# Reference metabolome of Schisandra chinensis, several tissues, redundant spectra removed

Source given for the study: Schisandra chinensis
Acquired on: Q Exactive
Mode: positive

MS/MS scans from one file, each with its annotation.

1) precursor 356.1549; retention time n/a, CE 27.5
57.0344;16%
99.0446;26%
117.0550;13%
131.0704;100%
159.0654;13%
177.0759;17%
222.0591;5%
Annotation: Ion C13H26NO10+, likely [M+NH4]+ of C13H22O10; structure open. (p = 0.99).
Annotated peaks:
m/z 177.0759 C7H13O5+ (C6H13NO5 lost)
m/z 159.0654 C7H11O4+ (C6H15NO6 lost)
m/z 131.0704 C6H11O3+
m/z 117.0550 C5H9O3+
m/z 99.0446 C5H7O2+
m/z 57.0344 C3H5O+

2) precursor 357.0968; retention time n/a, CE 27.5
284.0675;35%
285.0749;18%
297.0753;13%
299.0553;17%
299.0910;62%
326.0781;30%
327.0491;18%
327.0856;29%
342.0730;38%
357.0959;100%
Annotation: The ion is C19H17O7+. (p = 1.00).
Annotated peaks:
m/z 357.0959 C19H17O7+ (precursor)
m/z 342.0730 C18H14O7+•
m/z 326.0781 C18H14O6+•
m/z 299.0910 C17H15O5+ (C2H2O2 lost)
m/z 299.0553 C16H11O6+ (C3H6O lost)
m/z 284.0675 C16H12O5+•

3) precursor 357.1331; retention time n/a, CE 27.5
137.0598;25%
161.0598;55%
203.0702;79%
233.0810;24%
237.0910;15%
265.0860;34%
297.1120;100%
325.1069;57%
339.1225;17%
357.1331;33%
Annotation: The ion is C20H21O6+. (p = 1.00).
Annotated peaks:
m/z 357.1331 C20H21O6+ (precursor)
m/z 339.1225 C20H19O5+ (H2O lost)
m/z 325.1069 C19H17O5+ (CH4O lost)
m/z 297.1120 C18H17O4+ (C2H4O2 lost)
m/z 265.0860 C17H13O3+ (C3H8O3 lost)
m/z 237.0910 C16H13O2+ (C4H8O4 lost)
m/z 233.0810 C13H13O4+ (C7H8O2 lost)
m/z 203.0702 C12H11O3+ (C8H10O3 lost)
m/z 161.0598 C10H9O2+ (C10H12O4 lost)
m/z 137.0598 C8H9O2+

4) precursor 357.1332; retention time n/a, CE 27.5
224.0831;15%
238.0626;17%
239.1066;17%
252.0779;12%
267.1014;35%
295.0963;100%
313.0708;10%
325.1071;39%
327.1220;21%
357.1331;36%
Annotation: The ion is C20H21O6+. (p = 0.99).
Annotated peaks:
m/z 357.1331 C20H21O6+ (precursor)
m/z 325.1071 C19H17O5+ (CH4O lost)
m/z 313.0708 C17H13O6+ (C3H8 lost)
m/z 295.0963 C18H15O4+ (C2H6O2 lost)
m/z 267.1014 C17H15O3+ (C3H6O3 lost)
m/z 252.0779 C16H12O3+•
m/z 239.1066 C16H15O2+ (C4H6O4 lost)
m/z 238.0626 C15H10O3+•
m/z 224.0831 C15H12O2+•

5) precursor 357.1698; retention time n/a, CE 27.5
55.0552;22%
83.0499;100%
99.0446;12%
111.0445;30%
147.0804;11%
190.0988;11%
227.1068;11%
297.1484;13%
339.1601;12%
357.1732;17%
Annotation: The ion is C21H25O5+. (p = 0.99).
Annotated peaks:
m/z 357.1732 C21H25O5+ (precursor)
m/z 339.1601 C21H23O4+ (H2O lost)
m/z 297.1484 C19H21O3+ (C2H4O2 lost)
m/z 227.1068 C15H15O2+ (C6H10O3 lost)
m/z 190.0988 C12H14O2+•
m/z 147.0804 C10H11O+
m/z 111.0445 C6H7O2+
m/z 99.0446 C5H7O2+
m/z 83.0499 C5H7O+
m/z 55.0552 C4H7+

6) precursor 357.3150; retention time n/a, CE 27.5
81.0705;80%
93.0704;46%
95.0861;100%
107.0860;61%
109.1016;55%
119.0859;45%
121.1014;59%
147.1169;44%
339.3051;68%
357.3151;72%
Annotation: The ion is C25H41O+. (p = 0.99).
Annotated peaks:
m/z 357.3151 C25H41O+ (precursor)
m/z 339.3051 C25H39+ (H2O lost)
m/z 147.1169 C11H15+
m/z 121.1014 C9H13+
m/z 119.0859 C9H11+
m/z 109.1016 C8H13+
m/z 107.0860 C8H11+
m/z 95.0861 C7H11+
m/z 93.0704 C7H9+
m/z 81.0705 C6H9+

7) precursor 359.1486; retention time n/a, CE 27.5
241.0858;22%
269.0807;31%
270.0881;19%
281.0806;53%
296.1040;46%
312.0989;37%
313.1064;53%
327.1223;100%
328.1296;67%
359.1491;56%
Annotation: The ion is C20H23O6+. (p = 0.98).
Annotated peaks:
m/z 359.1491 C20H23O6+ (precursor)
m/z 327.1223 C19H19O5+ (CH4O lost)
m/z 312.0989 C18H16O5+•
m/z 296.1040 C18H16O4+•
m/z 281.0806 C17H13O4+ (C3H10O2 lost)
m/z 269.0807 C16H13O4+ (C4H10O2 lost)
m/z 241.0858 C15H13O3+ (C5H10O3 lost)

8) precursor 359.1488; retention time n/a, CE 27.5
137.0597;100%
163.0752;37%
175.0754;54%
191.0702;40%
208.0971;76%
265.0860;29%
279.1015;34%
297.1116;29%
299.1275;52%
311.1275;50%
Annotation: The ion is C20H23O6+. (p = 1.00).
Annotated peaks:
m/z 311.1275 C19H19O4+ (CH4O2 lost)
m/z 299.1275 C18H19O4+ (C2H4O2 lost)
m/z 279.1015 C18H15O3+ (C2H8O3 lost)
m/z 265.0860 C17H13O3+ (C3H10O3 lost)
m/z 191.0702 C11H11O3+ (C9H12O3 lost)
m/z 175.0754 C11H11O2+ (C9H12O4 lost)
m/z 163.0752 C10H11O2+ (C10H12O4 lost)
m/z 137.0597 C8H9O2+

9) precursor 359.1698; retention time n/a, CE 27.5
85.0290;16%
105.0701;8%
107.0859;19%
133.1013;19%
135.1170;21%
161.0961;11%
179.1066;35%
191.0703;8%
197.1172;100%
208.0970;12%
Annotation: Ion C17H27O8+, likely [M+H]+ of C17H26O8; structure open. (p = 0.98).
Annotated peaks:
m/z 197.1172 C11H17O3+ (C6H10O5 lost)
m/z 191.0703 C11H11O3+ (C6H16O5 lost)
m/z 179.1066 C11H15O2+ (C6H12O6 lost)
m/z 161.0961 C11H13O+ (C6H14O7 lost)
m/z 135.1170 C10H15+
m/z 133.1013 C10H13+
m/z 107.0859 C8H11+
m/z 105.0701 C8H9+
m/z 85.0290 C4H5O2+
Chance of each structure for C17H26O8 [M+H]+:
0.38 CC1(C)CC(OC2OC(CO)C(O)C(O)C2O)CC2(C)OC(=O)C=C12
0.62 something else

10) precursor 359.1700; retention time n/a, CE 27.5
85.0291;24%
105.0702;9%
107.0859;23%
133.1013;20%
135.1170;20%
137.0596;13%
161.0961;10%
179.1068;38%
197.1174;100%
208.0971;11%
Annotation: Ion C17H27O8+, likely [M+H]+ of C17H26O8; structure open. (p = 0.97).
Annotated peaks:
m/z 197.1174 C11H17O3+ (C6H10O5 lost)
m/z 179.1068 C11H15O2+ (C6H12O6 lost)
m/z 161.0961 C11H13O+ (C6H14O7 lost)
m/z 137.0596 C8H9O2+
m/z 135.1170 C10H15+
m/z 133.1013 C10H13+
m/z 107.0859 C8H11+
m/z 105.0702 C8H9+
m/z 85.0291 C4H5O2+
Chance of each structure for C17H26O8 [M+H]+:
0.38 CC1(C)CC(OC2OC(CO)C(O)C(O)C2O)CC2(C)OC(=O)C=C12
0.62 something else

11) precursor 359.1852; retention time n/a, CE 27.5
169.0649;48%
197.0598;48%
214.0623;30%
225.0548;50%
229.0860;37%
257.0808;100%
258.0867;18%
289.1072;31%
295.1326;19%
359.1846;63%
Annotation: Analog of Gomisin J (COc1c(O)cc2c(c1OC)-c1c(cc(O)c(OC)c1OC)CC(C)C(C)C2); mass difference -30.0106, -CH2O. That gives C21H26O5 ([M+H]+). The scaffold is a hypothesis.
Annotated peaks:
m/z 359.1846 C21H27O5+ (precursor)
m/z 295.1326 C19H19O3+ (C2H8O2 lost)
m/z 289.1072 C16H17O5+ (C5H10 lost)
m/z 257.0808 C15H13O4+ (C6H14O lost)
m/z 229.0860 C14H13O3+ (C7H14O2 lost)
m/z 214.0623 C13H10O3+•
m/z 197.0598 C13H9O2+ (C8H18O3 lost)
m/z 169.0649 C12H9O+ (C9H18O4 lost)

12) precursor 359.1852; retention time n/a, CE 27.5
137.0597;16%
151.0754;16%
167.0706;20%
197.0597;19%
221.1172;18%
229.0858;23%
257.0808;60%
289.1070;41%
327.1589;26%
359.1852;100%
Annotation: Ion C21H27O5+, likely [M+H]+ of C21H26O5; structure open. (p = 0.93).
Annotated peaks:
m/z 359.1852 C21H27O5+ (precursor)
m/z 327.1589 C20H23O4+ (CH4O lost)
m/z 289.1070 C16H17O5+ (C5H10 lost)
m/z 257.0808 C15H13O4+ (C6H14O lost)
m/z 229.0858 C14H13O3+ (C7H14O2 lost)
m/z 221.1172 C13H17O3+ (C8H10O2 lost)
m/z 197.0597 C13H9O2+ (C8H18O3 lost)
m/z 167.0706 C9H11O3+ (C12H16O2 lost)
m/z 151.0754 C9H11O2+
m/z 137.0597 C8H9O2+
